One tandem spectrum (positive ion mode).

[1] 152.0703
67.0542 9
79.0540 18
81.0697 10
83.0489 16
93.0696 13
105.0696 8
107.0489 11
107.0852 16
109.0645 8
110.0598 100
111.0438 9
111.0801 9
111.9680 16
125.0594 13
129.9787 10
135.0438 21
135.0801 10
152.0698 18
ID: Composition C8H10NO2+; not identified further. Confidence 1.00. Elutes at 47 s.

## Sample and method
MS platform: Q Exactive
Run type: blank
Method: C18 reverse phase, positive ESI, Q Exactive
Data set: Chemical and Genetic Fungal Diversity
